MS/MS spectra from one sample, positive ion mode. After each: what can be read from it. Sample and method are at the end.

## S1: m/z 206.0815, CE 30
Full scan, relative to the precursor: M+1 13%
160.076 ... 100 C10H10NO+ (loss of CH2O2)
118.065 ... 91 C8H8N+ (*c1c[nH]c2ccccc12)
188.071 ... 89 C11H10NO2+ (loss of H2O)
206.081 ... 68 precursor
130.065 ... 67 C9H8N+ indolylmethyl (quinolinium)
146.060 ... 59 C9H8NO+ (loss of C2H4O2)
170.060 ... 38 C11H8NO+ (loss of 2 H2O)
132.080 ... 20 C9H10N+ (*Cc1c[nH]c2ccccc12)
144.081 ... 17 C10H10N+ (loss of CH2O3)
161.080 ... 7
116.053 ... 6
57.071 ... 5
119.049 ... 5
121.162 ... 4
Assignment: Level 2: Indolelactic acid | C11H11NO3 | [M+H]+ | O=C(O)C(O)Cc1c[nH]c2ccccc12. Compound class: Organoheterocyclic compounds > Indoles and derivatives. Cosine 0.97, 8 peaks. RT = 437 s

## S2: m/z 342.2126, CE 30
59.050 ... 100 C3H7O+
89.060 ... 56 C4H9O2+
325.222 ... 39
103.075 ... 33 C5H11O2+
73.029 ... 33 C3H5O2+
133.086 ... 28
297.190 ... 26 C13H29O7+ (loss of CH3NO)
87.044 ... 23 C4H7O2+
103.039 ... 21 C4H7O3+
117.091 ... 18 C6H13O2+
342.211 ... 16 precursor
151.097 ... 12 C6H15O4+
67.993 ... 12
209.138 ... 9 C9H21O5+
147.102 ... 9 C7H15O3+
67.997 ... 7
175.133 ... 7 C9H19O3+
325.186 ... 7 C14H29O8+ (loss of NH3)
221.138 ... 6 C10H21O5+
177.112 ... 5 C8H17O4+
80.055 ... 4
191.128 ... 3
266.897 ... 3
131.070 ... 3
Assignment: Ion formula C14H32NO8+; adduct and structure open. Another ion of the same compound would help confirm this. Estimated probability 0.93. RT = 439 s

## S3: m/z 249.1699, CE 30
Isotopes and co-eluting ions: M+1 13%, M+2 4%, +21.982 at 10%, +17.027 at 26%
59.050 ... 100 C3H7O+
115.075 ... 86 C6H11O2+
97.065 ... 23 C6H9O+
57.034 ... 21 C3H5O+
75.044 ... 20 C3H7O2+
74.006 ... 10
161.096 ... 9 C11H13O+ (loss of CH12O4)
117.091 ... 8 C6H13O2+
69.070 ... 7 C5H9+
133.085 ... 6
116.016 ... 6
82.980 ... 5
129.921 ... 5
103.882 ... 5
120.855 ... 5
77.936 ... 5
65.897 ... 4
65.988 ... 4
Assignment: Ion C12H25O5+, likely [M+H]+ of C12H24O5; structure open. Class: Organooxygen compounds. Estimated probability 0.97. RT = 439 s

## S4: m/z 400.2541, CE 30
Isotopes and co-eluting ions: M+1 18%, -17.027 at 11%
87.044 ... 100 C4H7O2+
400.254 ... 90 precursor
89.060 ... 65 C4H9O2+
133.086 ... 41
131.070 ... 24 C6H11O3+
175.097 ... 17 C8H15O4+
73.029 ... 17 C3H5O2+
220.097 ... 13 C12H14NO3+
59.050 ... 10 C3H7O+
177.112 ... 8 C8H17O4+
103.075 ... 7 C5H11O2+
70.065 ... 6
383.226 ... 6 C17H35O9+ (loss of NH3)
86.096 ... 5
339.086 ... 4
62.036 ... 4
175.898 ... 4
113.060 ... 3
Assignment: Ion formula C17H38NO9+; adduct and structure open. Estimated probability 0.99. RT = 440 s

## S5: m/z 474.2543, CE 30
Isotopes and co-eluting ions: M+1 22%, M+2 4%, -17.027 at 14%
73.029 ... 100 C3H5O2+
103.039 ... 57 C4H7O3+
89.060 ... 37 C4H9O2+
133.086 ... 27
457.228 ... 20 C19H37O12+ (loss of NH3)
474.254 ... 20 precursor
87.044 ... 15 C4H7O2+
429.234 ... 14 C18H37O11+ (loss of CH3NO)
117.055 ... 11 C5H9O3+
59.050 ... 10 C3H7O+
177.112 ... 9 C8H17O4+
103.075 ... 7 C5H11O2+
205.108 ... 5 C9H17O5+
147.066 ... 5 C6H11O4+
235.118 ... 5 C10H19O6+
131.070 ... 5 C6H11O3+
131.034 ... 4
219.087 ... 3
191.092 ... 3
Assignment: Ion C19H40NO12+, likely [M+NH4]+ of C19H36O12; structure open. Class: Carboxylic acids and derivatives. Estimated probability 0.89. RT = 441 s.
Ranked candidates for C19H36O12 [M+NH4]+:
- 16% O=COCCOCCOCCOCCOCCOCCOCCOCCOCC(=O)O (in silico)
- 84% other

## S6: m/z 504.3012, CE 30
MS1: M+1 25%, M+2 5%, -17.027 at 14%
73.029 ... 100 C3H5O2+
89.060 ... 64 C4H9O2+
133.086 ... 36
487.275 ... 23 C21H43O12+ (loss of NH3)
504.301 ... 18 precursor
459.281 ... 17 C20H43O11+ (loss of CH3NO)
177.112 ... 12 C8H17O4+
205.107 ... 7 C9H17O5+
87.044 ... 5 C4H7O2+
221.139 ... 3
Assignment: Ion C21H46NO12+, likely [M+NH4]+ of C21H42O12; structure open. Class: Carboxylic acids and derivatives. Estimated probability 0.92. RT = 442 s

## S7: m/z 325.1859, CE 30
87.044 ... 100 C4H7O2+
89.060 ... 87 C4H9O2+
133.086 ... 42
103.039 ... 35 C4H7O3+
73.029 ... 21 C3H5O2+
129.055 ... 21 C6H9O3+
131.070 ... 19 C6H11O3+
109.057 ... 16
177.112 ... 12 C8H17O4+
153.083 ... 12
175.096 ... 11 C8H15O4+
80.055 ... 9
59.050 ... 9 C3H7O+
102.067 ... 8
124.075 ... 5
147.065 ... 4 C6H11O4+
235.117 ... 4 C10H19O6+ (loss of C4H10O2)
191.092 ... 4
155.099 ... 4
103.075 ... 4
58.042 ... 3
73.065 ... 3
173.080 ... 3
107.070 ... 3
Assignment: Ion C14H29O8+, likely [M+H]+ of C14H28O8; structure open. Estimated probability 0.95. RT = 446 s.
Ranked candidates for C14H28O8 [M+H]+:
- 6% CCOC(=O)COCCOCCOCCOCCOCCO
- 6% CCOCCOC(=O)COCCOCCOCCOCCO (in silico)
- 6% formylmethyl hexaethylene glycol, O=CCOCCOCCOCCOCCOCCOCCO
- 5% COC(=O)CCOCCOCCOCCOCCOCCO
- 77% other

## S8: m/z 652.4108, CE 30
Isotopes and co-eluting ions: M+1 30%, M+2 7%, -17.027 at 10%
89.060 ... 100 C4H9O2+
133.086 ... 51
635.385 ... 31 C28H59O15+ (loss of NH3)
652.412 ... 24 precursor
177.112 ... 18 C8H17O4+
87.044 ... 14 C4H7O2+
221.139 ... 4 C10H21O5+
131.070 ... 4 C6H11O3+
636.388 ... 4
Assignment: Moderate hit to HO-PEG14-OH, OCCOCCOCCOCCOCCOCCOCCOCCOCCOCCOCCOCCOCCOCCO; C28H58O15 as [M+NH4]+. The formula is firmer than the structure. RT = 448 s

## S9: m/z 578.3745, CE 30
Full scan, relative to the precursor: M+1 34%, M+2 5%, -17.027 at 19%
89.060 ... 100 C4H9O2+
133.086 ... 50
503.306 ... 24 C22H47O12+ (loss of C3H9NO)
561.350 ... 23 C25H53O13+ (loss of NH3)
578.377 ... 22 precursor
87.044 ... 17 C4H7O2+
177.112 ... 17 C8H17O4+
59.050 ... 5
221.138 ... 4 C10H21O5+
175.096 ... 3 C8H15O4+
Assignment: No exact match. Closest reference: dodecaethylene glycol, OCCOCCOCCOCCOCCOCCOCCOCCOCCOCCOCCOCCO ([M+NH4]+ 564.3590), shifted by +14.0157 (+CH2). So [M+NH4]+ of C25H52O13. Reads as one more CH2 (methylated form or homolog). The formula is firmer than the structure. RT = 448 s

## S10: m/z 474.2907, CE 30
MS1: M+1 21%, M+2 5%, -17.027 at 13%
87.044 ... 100 C4H7O2+
89.060 ... 30 C4H9O2+
457.265 ... 23 C20H41O11+ (loss of NH3)
103.039 ... 17 C4H7O3+
133.086 ... 17
474.294 ... 9 precursor
177.112 ... 6 C8H17O4+
59.050 ... 6 C3H7O+
341.181 ... 5 C14H29O9+
219.123 ... 3
147.065 ... 3
131.071 ... 3
73.029 ... 3
Assignment: Ion C20H44NO11+, likely [M+NH4]+ of C20H40O11; structure open. Class: Organooxygen compounds. Estimated probability 0.97. RT = 452 s.
Ranked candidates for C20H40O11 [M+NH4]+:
- 23% CC(=O)OCCOCCOCCOCCOCCOCCOCCOCCOCCO (in silico)
- 77% other

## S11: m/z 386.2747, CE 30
89.060 ... 100 C4H9O2+
59.050 ... 83 C3H7O+
87.044 ... 56 C4H7O2+
133.086 ... 42
369.249 ... 39 C17H37O8+ (loss of NH3)
117.091 ... 26 C6H13O2+
103.039 ... 26 C4H7O3+
195.123 ... 22 C8H19O5+
177.112 ... 19 C8H17O4+
73.029 ... 16 C3H5O2+
253.164 ... 14 C11H25O6+
221.138 ... 9
131.070 ... 9 C6H11O3+
175.133 ... 9 C9H19O3+
80.055 ... 8
103.075 ... 7 C5H11O2+
102.067 ... 7
311.206 ... 6 C14H31O7+ (loss of C3H9NO)
57.034 ... 5 C3H5O+
199.125 ... 5
360.207 ... 4
175.098 ... 4
124.080 ... 4
369.207 ... 4
73.065 ... 3
151.097 ... 3
129.054 ... 3
Assignment: Ion C17H40NO8+, likely [M+NH4]+ of C17H36O8; structure open. Class: Organooxygen compounds. Estimated probability 0.96. RT = 454 s.
Ranked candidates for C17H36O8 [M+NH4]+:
- 15% CC(CO)OCC(C)OCC(C)OCCOCCOCCOCCO (in silico)
- 4% CCCOCCOCCOCCOCCOCCOCCOCCO
- 81% other

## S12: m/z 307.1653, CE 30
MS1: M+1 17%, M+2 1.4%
164.071 ... 100 C9H10NO2+
138.091 ... 36 C8H12NO+
182.081 ... 26 C9H12NO3+
136.076 ... 18 C8H10NO+
124.076 ... 18 C7H10NO+
152.070 ... 14 C8H10NO2+
289.154 ... 8 C16H21N2O3+ (loss of H2O)
166.086 ... 7 C9H12NO2+
170.081 ... 6 C8H12NO3+
184.096 ... 6 C9H14NO3+
307.165 ... 5 precursor
126.091 ... 5 C7H12NO+
165.074 ... 3
Assignment: Ion formula C16H23N2O4+; adduct and structure open. Estimated probability 0.99. RT = 454 s

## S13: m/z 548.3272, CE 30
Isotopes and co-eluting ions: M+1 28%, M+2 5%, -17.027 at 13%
73.029 ... 100 C3H5O2+
89.060 ... 64 C4H9O2+
133.086 ... 33
548.327 ... 21 precursor
531.302 ... 19 C23H47O13+ (loss of NH3)
177.112 ... 12 C8H17O4+
503.306 ... 11 C22H47O12+ (loss of CH3NO)
205.107 ... 9 C9H17O5+
87.044 ... 5 C4H7O2+
Assignment: Ion C23H50NO13+, likely [M+NH4]+ of C23H46O13; structure open. Class: Carboxylic acids and derivatives. Estimated probability 0.88. RT = 454 s.
Ranked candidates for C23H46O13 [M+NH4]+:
- 20% O=COCCOCCOCCOCCOCCOCCOCCOCCOCCOCCOCCO (in silico)
- 80% other

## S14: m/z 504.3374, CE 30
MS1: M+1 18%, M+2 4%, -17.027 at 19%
89.060 ... 100 C4H9O2+
133.086 ... 48
371.226 ... 23 C16H35O9+
59.050 ... 19 C3H7O+
487.315 ... 18
177.112 ... 14 C8H17O4+
429.270 ... 12 C19H41O10+ (loss of C3H9NO)
73.029 ... 9 C3H5O2+
87.044 ... 8 C4H7O2+
221.138 ... 3
Assignment: Ion C22H50NO11+, likely [M+NH4]+ of C22H46O11; structure open. Class: Organooxygen compounds. Estimated probability 0.94. RT = 458 s.
Ranked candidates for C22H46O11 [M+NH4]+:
- 11% CC(CO)OCC(C)OCCOCCOCCOCCOCCOCCOCCOCCO (in silico)
- 6% CC(O)COC(C)COCCOCCOCCOCCOCCOCCOCCOCCO (in silico)
- 83% other

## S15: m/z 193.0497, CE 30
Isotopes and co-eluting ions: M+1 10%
149.023 ... 100 C8H5O3+ (loss of C2H4O)
193.050 ... 69 precursor
65.039 ... 3
Assignment: Ion formula C10H9O4+; adduct and structure open. Estimated probability 1.00. RT = 462 s

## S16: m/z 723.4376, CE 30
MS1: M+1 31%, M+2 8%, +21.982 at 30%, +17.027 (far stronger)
89.060 ... 100 C4H9O2+ (*CCOCCO)
133.086 ... 59
103.039 ... 27 C4H7O3+
177.112 ... 24 C8H17O4+ (*CCOCCOCCOCCO)
87.044 ... 23 C4H7O2+
723.438 ... 7 precursor
131.070 ... 6 C6H11O3+
221.139 ... 5 C10H21O5+ (*CCOCCOCCOCCOCCO)
175.097 ... 4 C8H15O4+
707.368 ... 4
147.065 ... 3
107.070 ... 3
Assignment: HO-PEG16-OH, OCCOCCOCCOCCOCCOCCOCCOCCOCCOCCOCCOCCOCCOCCOCCOCCO; C32H66O17, [M+H]+. No standard was run. Class: Organooxygen compounds. Estimated probability 0.92. RT = 467 s.
Ranked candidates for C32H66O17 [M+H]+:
- 92% HO-PEG16-OH, OCCOCCOCCOCCOCCOCCOCCOCCOCCOCCOCCOCCOCCOCCOCCOCCO
- 8% other

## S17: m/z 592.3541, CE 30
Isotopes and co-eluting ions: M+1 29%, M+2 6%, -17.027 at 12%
73.029 ... 100 C3H5O2+
89.060 ... 58 C4H9O2+
133.086 ... 31
592.355 ... 25 precursor
575.328 ... 17 C25H51O14+ (loss of NH3)
177.112 ... 10 C8H17O4+
205.107 ... 8 C9H17O5+
87.044 ... 7 C4H7O2+
547.333 ... 7 C24H51O13+ (loss of CH3NO)
Assignment: Ion C25H54NO14+, likely [M+NH4]+ of C25H50O14; structure open. Estimated probability 0.97. RT = 469 s.
Ranked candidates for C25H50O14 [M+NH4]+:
- 19% O=COCCOCCOCCOCCOCCOCCOCCOCCOCCOCCOCCOCCO (in silico)
- 5% COC(=O)COCCOCCOCCOCCOCCOCCOCCOCCOCCOCCOCCO
- 4% O=C(O)CCOCCOCCOCCOCCOCCOCCOCCOCCOCCOCCOCCO
- 72% other

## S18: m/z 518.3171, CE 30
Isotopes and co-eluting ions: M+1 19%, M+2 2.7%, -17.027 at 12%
87.044 ... 100 C4H7O2+
89.060 ... 28 C4H9O2+
133.086 ... 16
501.291 ... 14 C22H45O12+ (loss of NH3)
518.318 ... 9 precursor
103.039 ... 8 C4H7O3+
177.112 ... 6 C8H17O4+
219.123 ... 3
Assignment: Ion C22H48NO12+, likely [M+NH4]+ of C22H44O12; structure open. Estimated probability 0.96. RT = 469 s.
Ranked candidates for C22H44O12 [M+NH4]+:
- 11% CC(=O)OCCOCCOCCOCCOCCOCCOCCOCCOCCOCCO (in silico)
- 8% COC(=O)CCOCCOCCOCCOCCOCCOCCOCCOCCOCCO
- 81% other

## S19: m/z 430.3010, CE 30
89.060 ... 100 C4H9O2+
87.044 ... 72 C4H7O2+
59.050 ... 60 C3H7O+
133.086 ... 59
413.276 ... 30 C19H41O9+ (loss of NH3)
103.039 ... 23 C4H7O3+
239.149 ... 20 C10H23O6+
117.091 ... 17 C6H13O2+
177.112 ... 15 C8H17O4+
221.138 ... 13 C10H21O5+
73.029 ... 11 C3H5O2+
297.192 ... 10 C13H29O7+
131.070 ... 9 C6H11O3+
355.232 ... 8 C16H35O8+ (loss of C3H9NO)
413.753 ... 7
80.055 ... 7
430.299 ... 5 precursor
175.133 ... 5 C9H19O3+
199.126 ... 5
57.034 ... 4 C3H5O+
414.278 ... 4
58.042 ... 4
124.081 ... 3
102.068 ... 3
216.122 ... 3
146.094 ... 3
113.060 ... 3
279.178 ... 3
Assignment: Ion C19H44NO9+, likely [M+NH4]+ of C19H40O9; structure open. Class: Organooxygen compounds. Estimated probability 0.92. RT = 472 s.
Ranked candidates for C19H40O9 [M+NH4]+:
- 15% CC(CO)OCC(C)OCC(C)OCCOCCOCCOCCOCCO (in silico)
- 85% other

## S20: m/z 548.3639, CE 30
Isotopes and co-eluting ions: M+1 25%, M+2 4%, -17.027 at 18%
89.060 ... 100 C4H9O2+
133.086 ... 55
415.254 ... 21 C18H39O10+
177.112 ... 18 C8H17O4+
59.050 ... 18 C3H7O+
531.340 ... 17
87.044 ... 14 C4H7O2+
73.029 ... 14 C3H5O2+
548.369 ... 12 precursor
473.299 ... 11
283.176 ... 5 C12H27O7+
117.055 ... 4 C5H9O3+
221.138 ... 4
70.066 ... 4
103.075 ... 4
131.071 ... 3
Assignment: Ion C24H54NO12+, likely [M+NH4]+ of C24H50O12; structure open. Estimated probability 0.97. RT = 472 s.
Ranked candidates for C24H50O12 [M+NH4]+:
- 9% CC(CO)OCC(C)OCCOCCOCCOCCOCCOCCOCCOCCOCCO (in silico)
- 6% CC(O)COC(C)COCCOCCOCCOCCOCCOCCOCCOCCOCCO (in silico)
- 85% other

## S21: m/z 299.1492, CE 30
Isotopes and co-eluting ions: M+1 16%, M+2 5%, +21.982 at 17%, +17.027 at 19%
135.080 ... 100 C9H11O+
69.034 ... 81 C4H5O+
107.086 ... 58 C8H11+
129.055 ... 55 C6H9O3+
83.050 ... 30 C5H7O+
85.029 ... 30 C4H5O2+
147.065 ... 27 C6H11O4+
111.044 ... 21 C6H7O2+
165.077 ... 20 C6H13O5+
57.034 ... 12 C3H5O+
193.050 ... 11
71.049 ... 11 C4H7O+
95.086 ... 10 C7H11+
119.086 ... 8 C9H11+
281.145 ... 8
61.029 ... 8 C2H5O2+
132.938 ... 8
87.044 ... 8 C4H7O2+
202.060 ... 8
150.134 ... 8
165.203 ... 7
242.897 ... 7
160.913 ... 7
Assignment: Ion C15H23O6+, likely [M+H]+ of C15H22O6; structure open. Estimated probability 0.97. RT = 473 s.
Ranked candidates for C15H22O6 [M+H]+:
- 14% Cc1ccc(C2OCC(O)C(C(O)C(O)CO)O2)cc1C
- 11% Cc1ccc(C2OC(CO)C(O)C(C(O)CO)O2)cc1C
- 5% Cc1ccc(C2OCC(O)C(C(O)C(O)CO)O2)c(C)c1
- 70% other

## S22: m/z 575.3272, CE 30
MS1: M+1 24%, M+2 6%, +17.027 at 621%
73.029 ... 100 C3H5O2+
89.060 ... 54 C4H9O2+
133.086 ... 36
177.112 ... 12 C8H17O4+
205.107 ... 10 C9H17O5+
103.039 ... 8 C4H7O3+
87.044 ... 7 C4H7O2+
547.330 ... 3
Assignment: Ion formula C25H51O14+; adduct and structure open. Class: Carboxylic acids and derivatives. Estimated probability 0.95. RT = 473 s

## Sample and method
Acquired on: Thermo Scientific Q Exactive Plus
